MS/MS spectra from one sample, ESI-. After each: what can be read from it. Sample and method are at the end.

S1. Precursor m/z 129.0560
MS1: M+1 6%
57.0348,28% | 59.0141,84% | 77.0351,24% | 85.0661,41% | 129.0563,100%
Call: The ion is C6H9O3-. Retention time: 4.2 min. CE 30.
Peak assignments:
  129.0563 = precursor
  85.0661 = C5H9O- loss of CO2
  59.0141 = C2H3O2- loss of C4H6O
  57.0348 = C3H5O- loss of C3H4O2

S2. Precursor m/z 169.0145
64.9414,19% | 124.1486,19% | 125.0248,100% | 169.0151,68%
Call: Ion C7H5O5-, likely [M-H]- of C7H6O5; structure open. Retention time: 4.2 min. CE 30.
Peak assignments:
  169.0151 = precursor
  125.0248 = C6H5O3- loss of CO2
Ranked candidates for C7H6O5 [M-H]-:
  Phloroglucinol carboxylic acid, O=C(O)c1c(O)cc(O)cc1O, p=0.30
  Gallic acid, O=C(O)c1cc(O)c(O)c(O)c1, p=0.09
  none of these, p=0.61

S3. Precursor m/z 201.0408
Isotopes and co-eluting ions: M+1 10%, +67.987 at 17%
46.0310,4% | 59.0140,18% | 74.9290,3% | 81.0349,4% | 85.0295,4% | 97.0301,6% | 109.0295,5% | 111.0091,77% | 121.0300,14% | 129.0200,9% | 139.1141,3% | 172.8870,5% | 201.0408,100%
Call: The ion is C8H9O6-. Retention time: 4.3 min. CE 30.
Peak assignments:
  201.0408 = precursor
  129.0200 = C5H5O4- loss of C3H4O2
  121.0300 = C7H5O2- loss of CH4O4
  111.0091 = C5H3O3- loss of C3H6O3
  109.0295 = C6H5O2- loss of C2H4O4
  97.0301 = C5H5O2-
  85.0295 = C4H5O2-
  81.0349 = C5H5O-
  59.0140 = C2H3O2-

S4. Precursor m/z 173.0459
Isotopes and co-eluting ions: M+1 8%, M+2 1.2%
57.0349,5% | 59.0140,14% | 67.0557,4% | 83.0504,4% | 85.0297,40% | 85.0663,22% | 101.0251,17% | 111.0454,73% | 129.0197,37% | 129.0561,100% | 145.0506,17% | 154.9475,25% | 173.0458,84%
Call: The ion is C7H9O5-. Retention time: 4.3 min. CE 30.
Peak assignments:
  173.0458 = precursor
  145.0506 = C6H9O4- loss of CO
  129.0561 = C6H9O3- loss of CO2
  129.0197 = C5H5O4- loss of C2H4O
  111.0454 = C6H7O2- loss of CH2O3
  101.0251 = C4H5O3- loss of C3H4O2
  85.0663 = C5H9O- loss of C2O4
  85.0297 = C4H5O2- loss of C3H4O3
  83.0504 = C5H7O- loss of C2H2O4
  67.0557 = C5H7-
  59.0140 = C2H3O2-
  57.0349 = C3H5O-

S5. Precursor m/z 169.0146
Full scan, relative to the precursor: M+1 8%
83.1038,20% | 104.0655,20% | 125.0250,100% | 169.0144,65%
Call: Ion C7H5O5-, likely [M-H]- of C7H6O5; structure open. Retention time: 4.3 min. CE 30.
Peak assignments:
  169.0144 = precursor
  125.0250 = C6H5O3- loss of CO2
Ranked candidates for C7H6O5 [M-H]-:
  3,4-dihydroxy-5-oxocyclohexa-1,3-diene-1-carboxylic acid, O=C(O)C1=CC(O)=C(O)C(=O)C1, p=0.11
  Phloroglucinol carboxylic acid, O=C(O)c1c(O)cc(O)cc1O, p=0.04
  none of these, p=0.85

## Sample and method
Organism or sample type: Thermus thermophilus
MS platform: Thermo Orbitrap Exploris 120
Study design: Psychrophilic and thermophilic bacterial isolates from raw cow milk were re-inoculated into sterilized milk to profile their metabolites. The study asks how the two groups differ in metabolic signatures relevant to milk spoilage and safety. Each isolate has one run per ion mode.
Sample: strain: isolate AR1; material: sterilized milk culture; group: thermophile; treatment: thermophilic isolate inoculated, 55 C for 48 hours; method: negative ion mode
Study: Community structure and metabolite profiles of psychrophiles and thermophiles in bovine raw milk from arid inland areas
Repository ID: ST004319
